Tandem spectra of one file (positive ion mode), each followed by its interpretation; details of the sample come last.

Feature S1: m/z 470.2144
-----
328.1570|6
268.1359|19
267.1349|90 (C13H19N2O4+)
250.1289|7 (C10H20NO6+)
249.1217|23 (C13H17N2O3+)
226.1559|7
221.1297|10
217.1169|6 (C9H17N2O4+)
211.1465|9
204.0846|60
187.0809|11
186.0755|44 (C8H12NO4+)
177.1019|6 (C10H13N2O+)
168.0643|22 (C8H10NO3+)
167.0897|9
166.0855|19 (C9H12NO2+)
144.0648|44 (C6H10NO3+)
138.0541|28 (C7H8NO2+)
133.0572|6
129.1058|6
127.0831|6
127.0567|11
126.0546|100 (C6H8NO2+)
97.0271|14 (C3H3N3O+•)
96.0403|8
74.0601|41 (C3H8NO+)
70.0656|20 (C4H8N+)
60.0456|15
-----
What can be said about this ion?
Likely formula C21H31N3O9 ([M+H]+, ion C21H32N3O9+). Class: Carboxylic acids and derivatives. Confidence 0.97. tR 7.5 min.
Structure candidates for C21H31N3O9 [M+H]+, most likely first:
- 0.22 CC(=O)NC1C(OC(C)C(N)C(=O)NC(Cc2ccccc2)C(=O)O)OC(CO)C(O)C1O (in silico)
- 0.78 not listed

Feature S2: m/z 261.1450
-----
245.1158|2
244.1188|5 (C11H18NO5+ (NH3 lost))
198.1121|15 (C10H16NO3+ (CH5NO2 lost))
197.1295|3
170.0914|4
170.0603|3
167.0606|2
153.1082|3
144.0812|3
133.1088|3
132.1019|26 (C6H14NO2+)
132.0822|4
130.0495|10 (C5H8NO3+)
102.0510|2
87.0976|5
86.0958|100 (C5H12N+)
84.0820|3
84.0445|41 (C4H6NO+)
70.0648|5
-----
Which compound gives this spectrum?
[M+H]+ of C11H20N2O5. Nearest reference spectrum gamma-Glutamylleucine, CC(C)CC(NC(=O)CCC(N)C(=O)O)C(=O)O; the fit is partial, so an isomer is as likely. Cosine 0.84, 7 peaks. tR 7.5 min.

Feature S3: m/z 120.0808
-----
120.0802|100 (C8H10N+ precursor)
105.0680|6
104.0583|11
103.0533|61 (C8H7+ (NH3 lost))
102.0545|1
96.0434|2
95.9514|2
95.0853|7
93.0696|14 (C7H9+ (HCN lost))
93.0310|2
91.0539|13 (C7H7+ (CH3N lost))
81.0711|7
79.0522|4
77.0387|34 (C6H5+ (C2H5N lost))
76.0224|4
67.0551|3 (C5H7+ (C3H3N lost))
57.0326|7
56.0495|2
55.0548|5 (C4H7+ (C4H3N lost))
-----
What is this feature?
Composition C8H10N+; not identified further. Confidence 1.00. tR 7.8 min.

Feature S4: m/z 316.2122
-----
316.2112|27 (C16H30NO5+ precursor)
184.1692|2
133.0531|2
128.1083|4
123.1162|19 (C9H15+)
115.0415|3
103.0918|10
102.0916|100 (C5H12NO+)
81.0702|2
62.0597|5 (C2H8NO+)
60.0421|3
-----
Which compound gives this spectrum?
Likely formula C16H29NO5 ([M+H]+, ion C16H30NO5+). Confidence 0.91. tR 8.2 min.
Structure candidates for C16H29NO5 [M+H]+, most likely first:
- 0.11 COC(=O)CCC(=O)OCCN1C(C)(C)CC(O)CC1(C)C
- 0.03 CC1(C)CC(OC(=O)CCCC(=O)O)CC(C)(C)N1CCO (in silico)
- 0.03 COC(=O)CCC(=O)OC1CC(C)(C)N(CCO)C(C)(C)C1 (in silico)
- 0.83 not listed

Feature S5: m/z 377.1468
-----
377.1436|68 (C17H21N4O6+ precursor)
361.2445|2
359.1400|8
342.1299|3
285.0996|4
263.1365|4
245.0917|6
244.0884|19
243.0883|100 (C12H11N4O2+)
202.0547|2
200.0751|7
198.0676|3
189.0882|3
186.0943|3
172.0828|10
129.0994|3
117.0566|6
113.0038|2
99.0424|13
87.0539|2
86.0965|7
75.0420|3
73.0285|3 (C3H5O2+)
71.0479|8
70.0663|8
69.0330|9 (C4H5O+)
61.0275|9 (C2H5O2+)
57.0339|13 (C3H5O+)
-----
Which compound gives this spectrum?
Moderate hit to Riboflavin, C(O)C(O)C(O)C(O)Cn1c2nc(=O)[nH]c(=O)c-2nc2cc(C)c(C)cc21; C17H20N4O6 as [M+H]+. The formula is firmer than the structure. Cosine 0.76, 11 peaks. tR 8.5 min.

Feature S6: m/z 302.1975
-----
302.2004|46
296.1919|3
243.1210|10 (C12H19O5+ (C3H9N lost))
225.1124|12 (C12H17O4+ (C3H11NO lost))
189.1221|8
166.0647|5
161.0933|3
156.1098|4
153.0313|2
147.1175|2
145.0507|16
144.1050|5
143.1232|2
141.0902|10 (C8H13O2+)
138.0549|6 (C7H8NO2+)
131.0332|8 (C5H7O4+)
123.0802|13 (C8H11O+)
102.0826|4
100.0838|10
99.0798|100 (C6H11O+)
95.0853|7 (C7H11+)
87.0961|9
86.0965|37 (C5H12N+)
86.0324|6
85.0275|99 (C4H5O2+)
81.0695|29 (C6H9+)
69.0717|4
60.0802|42 (C3H10N+)
-----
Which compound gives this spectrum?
Lipid: CAR 8:1;O (C15H27NO5, [M+H]+). tR 9.0 min.

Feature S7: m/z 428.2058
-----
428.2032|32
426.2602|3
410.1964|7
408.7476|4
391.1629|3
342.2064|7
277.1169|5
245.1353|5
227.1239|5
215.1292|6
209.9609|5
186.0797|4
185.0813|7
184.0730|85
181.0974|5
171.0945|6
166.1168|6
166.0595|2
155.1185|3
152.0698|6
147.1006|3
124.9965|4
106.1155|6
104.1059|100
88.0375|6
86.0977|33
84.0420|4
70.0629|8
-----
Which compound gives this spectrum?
No annotation. tR 9.0 min.

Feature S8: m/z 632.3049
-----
632.3035|23 (C29H42N7O9+ precursor)
581.2684|3
551.2975|3
528.2606|5
527.2620|12 (C26H35N6O6+)
499.2657|4
391.1823|4
390.1797|16 (C23H24N3O3+)
381.1955|7
380.1923|66
352.2046|6
285.1314|5
258.1347|2
257.1396|6
233.1610|2
219.1242|3
190.1348|4
183.1471|3
159.0705|3
120.0797|8 (C8H10N+)
116.0800|3
111.0721|6
110.0706|100 (C5H8N3+)
101.0737|3
93.0455|2
86.0954|9 (C5H12N+)
72.0805|3
70.0650|9 (C4H8N+)
-----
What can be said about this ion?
Likely formula C29H41N7O9 ([M+H]+, ion C29H42N7O9+). Confidence 0.97. tR 9.2 min.

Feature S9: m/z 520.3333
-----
496.2622|3
459.2722|3
308.1963|4
244.1187|3
227.0873|3
221.1373|4
219.1241|2
204.1347|4
204.0893|2
201.1217|3
178.1117|3
177.1115|24 (C8H17O4+)
175.0931|5
169.1362|3
161.1154|3
134.0889|6
133.0855|81 (C6H13O3+)
131.0712|5 (C6H11O3+)
129.1050|3
128.8581|4
118.0089|4
117.0897|9
91.0584|3
90.0629|9
89.0592|100 (C4H9O2+)
87.0429|8
86.0943|8
70.0653|6
-----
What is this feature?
Composition C22H50NO12+; not identified further. Class: Organooxygen compounds. Confidence 0.98. tR 9.2 min.

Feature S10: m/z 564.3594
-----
548.3315|4
541.2346|2
419.1925|2
415.2661|2
354.2415|3
309.1981|3
240.0902|3
225.0961|3
221.1400|6
219.0673|2
213.0815|5
183.1143|3
178.1147|4
177.1137|12 (C11H15NO+•)
175.0991|7
159.0968|3
136.0771|3
134.0885|10
133.0862|96 (C6H13O3+ (*CCOCCOCCO))
133.0611|3
129.1015|5
117.0933|3
91.0750|2
90.0609|7
89.0591|100 (C4H9O2+ (*CCOCCO))
87.0555|3
87.0442|7 (C4H7O2+)
86.0941|10
-----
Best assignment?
[M+NH4]+ of C24H50O13: dodecaethylene glycol, OCCOCCOCCOCCOCCOCCOCCOCCOCCOCCOCCOCCO. Confidence 0.93. tR 9.4 min.
Structure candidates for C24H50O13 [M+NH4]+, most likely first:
- 0.93 dodecaethylene glycol, OCCOCCOCCOCCOCCOCCOCCOCCOCCOCCOCCOCCO
- 0.07 not listed

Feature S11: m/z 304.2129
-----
304.2110|30 (C15H30NO5+ precursor)
245.1352|3
227.1284|5 (C12H19O4+ (C3H11NO lost))
146.0537|3
145.0486|11 (C6H9O4+)
144.1019|3
143.1063|6 (C8H15O2+)
125.0947|11
107.0833|3
97.0995|3
86.0320|6
85.0284|100 (C4H5O2+)
81.0701|2
60.0801|21 (C3H10N+)
-----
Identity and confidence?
Fragments are those of a acylcarnitine. Mass fits CAR 8:0;O, C15H29NO5, as [M+H]+. tR 9.7 min.

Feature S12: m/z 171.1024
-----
125.0950|4
122.0682|4
111.0431|4
107.0868|10
98.1029|8
97.1012|30 (C7H13+ (C2H2O3 lost))
91.0551|4
83.0848|33 (C6H11+ (C3H4O3 lost))
83.0509|7
81.0703|24 (C6H9+ (C3H6O3 lost))
79.0533|10 (C6H7+ (C3H8O3 lost))
73.0638|5 (C4H9O+ (C5H6O2 lost))
69.0688|12 (C5H9+)
60.0502|6
59.0498|7 (C3H7O+)
57.0688|4 (C4H9+)
57.0339|7 (C3H5O+)
56.0547|6
55.0539|100 (C4H7+)
55.0187|13 (C3H3O+)
-----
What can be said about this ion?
Likely formula C9H14O3 ([M+H]+, ion C9H15O3+). Confidence 0.74. tR 10.6 min.

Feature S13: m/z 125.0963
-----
107.0869|4
83.0866|5
83.0471|4
81.0686|10
79.0555|13
69.0705|12 (C5H9+ (C3H4O lost))
69.0330|4 (C4H5O+ (C4H8 lost))
56.0599|4
55.0536|100 (C4H7+ (C4H6O lost))
55.0184|16 (C3H3O+ (C5H10 lost))
-----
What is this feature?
Composition C8H13O+; not identified further. Confidence 0.99. tR 10.6 min.
Structure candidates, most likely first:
- 0.13 CCCC1CCCC(=O)O1 as [M+H-H2O]+
- 0.06 gamma-Octanolactone, CCCCC1CCC(=O)O1 as [M+H-H2O]+
- 0.04 3-methylhepta-2,5-dien-4-one, CC=CC(=O)C(C)=CC as [M+H]+
- 0.04 4-hydroxyoct-1-en-3-one, C=CC(=O)C(O)CCCC as [M+H-H2O]+
- 0.73 not listed

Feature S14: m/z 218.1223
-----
201.0969|44
175.1097|11
174.1082|18
173.1373|11
172.1205|43
146.0970|9 (C10H12N+ (H8O2S lost))
136.1093|9
129.0779|23
126.1281|4
114.1272|100 (C7H16N+)
113.1184|11
109.1027|10
99.0815|13
95.0858|53 (C7H11+)
88.9904|8
88.0214|8 (C3H6NS+)
87.0253|41 (C4H7S+)
86.9892|37 (C3H3OS+)
76.0247|24
69.0695|18 (C5H9+)
67.0547|45 (C5H7+)
58.9966|32
55.0548|42 (C4H7+)
55.0162|11
-----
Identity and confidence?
Likely formula C10H19NO2S ([M+H]+, ion C10H20NO2S+). Class: Carboxylic acids and derivatives. Confidence 0.96. tR 11.1 min.
Structure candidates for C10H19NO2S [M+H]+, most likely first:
- 0.38 2-hexyl-1,3-thiazolidine-4-carboxylic acid, CCCCCCC1NC(C(=O)O)CS1
- 0.62 not listed

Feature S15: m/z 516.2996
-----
481.2848|11
480.2820|34
464.2678|15 (C22H42NO7S+ (C4H4 lost))
463.2733|20 (C23H43O7S+ (C3H3N lost))
462.2686|38 (C26H40NO4S+ (3 H2O lost))
382.1897|7 (C16H32NO7S+)
374.2742|13 (C20H40NO3S+)
373.2670|8
356.2669|8
355.2649|18
338.2515|13
337.2526|37 (C24H33O+)
320.2530|6
319.2459|14
288.1205|6
229.1543|8
227.1414|7
215.1753|8
213.1660|7 (C13H25S+)
208.0641|19 (C7H14NO4S+)
197.1339|8
173.1327|6 (C13H17+)
161.1320|7 (C12H17+)
152.0657|7
127.0228|7
126.0222|100 (C2H8NO3S+)
109.1020|6 (C8H13+)
85.0646|11 (C5H9O+)
-----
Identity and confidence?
Likely formula C26H45NO7S ([M+H]+, ion C26H46NO7S+). Confidence 0.77. tR 11.3 min.
Structure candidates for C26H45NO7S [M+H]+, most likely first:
- 0.30 taurohyocholic acid, CC(CCC(=O)NCCS(=O)(=O)O)C1CCC2C3C(O)C(O)C4CC(O)CCC4(C)C3CCC12C
- 0.06 CC(CCC(=O)NCCS(=O)(=O)O)C1CCC2C3(O)CCC4CC(O)CCC4(C)C3CC(O)C12C
- 0.64 not listed

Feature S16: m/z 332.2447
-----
332.2457|30 (C17H34NO5+ precursor)
273.1676|2
255.1591|7 (C14H23O4+ (C3H11NO lost))
171.1353|6
153.1285|5
147.0787|2
145.0505|13
144.1010|5 (C7H14NO2+)
135.1172|5 (C10H15+)
111.0430|5 (C6H7O2+)
101.0576|6
86.0325|5
85.0286|100 (C4H5O2+)
83.0475|3
69.0683|5
60.0798|9 (C3H10N+)
-----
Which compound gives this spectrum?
CAR 10:0;O, C17H33NO5, [M+H]+; acylcarnitine by its class-specific fragments. tR 11.8 min.

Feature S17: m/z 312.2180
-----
312.2172|16 (C17H30NO4+ precursor)
255.1131|5
254.1409|3
253.1426|8 (C14H21O4+ (C3H9N lost))
241.1573|3
195.0950|3
169.1181|2
151.1125|6 (C10H15O+)
144.1020|4
135.1218|2
133.0973|4
124.1196|3
123.1188|2
109.1005|10 (C8H13+)
107.0869|2
86.0302|10
85.0286|100 (C4H5O2+)
81.0672|3
67.0544|7 (C5H7+)
60.0799|21 (C3H10N+)
57.0322|2
-----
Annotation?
Fragments are those of a acylcarnitine. Mass fits CAR 10:2, C17H29NO4, as [M+H]+. tR 12.2 min.

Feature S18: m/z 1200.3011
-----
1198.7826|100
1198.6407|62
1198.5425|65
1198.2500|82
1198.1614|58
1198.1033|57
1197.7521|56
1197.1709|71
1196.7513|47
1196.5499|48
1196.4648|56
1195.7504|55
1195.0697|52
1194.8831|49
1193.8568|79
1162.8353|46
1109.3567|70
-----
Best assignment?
Not annotated. tR 12.5 min.

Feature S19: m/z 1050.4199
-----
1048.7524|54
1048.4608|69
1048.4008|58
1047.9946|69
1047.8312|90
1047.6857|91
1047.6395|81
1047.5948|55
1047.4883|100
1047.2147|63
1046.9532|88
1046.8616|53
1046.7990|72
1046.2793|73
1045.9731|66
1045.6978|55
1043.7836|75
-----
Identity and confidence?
Unknown. tR 12.5 min.

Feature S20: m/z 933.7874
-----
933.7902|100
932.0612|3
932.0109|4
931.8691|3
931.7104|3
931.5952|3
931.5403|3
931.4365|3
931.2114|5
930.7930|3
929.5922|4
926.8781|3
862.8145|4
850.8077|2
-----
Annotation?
No annotation. tR 12.5 min.

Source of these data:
Species: Homo sapiens
Mass spectrometer: 6545 Q-TOF LC/MS
Preparation in this study: 5 million A549 cells extracted with cold methanol/water, lyophilized, redissolved in acetonitrile/water; Agilent 1290 UHPLC with Poroshell 120 SB-C18 column, Agilent 6545 Q-TOF.
Sample metadata: material: lung cancer cell lysate; strain: A549
Dataset: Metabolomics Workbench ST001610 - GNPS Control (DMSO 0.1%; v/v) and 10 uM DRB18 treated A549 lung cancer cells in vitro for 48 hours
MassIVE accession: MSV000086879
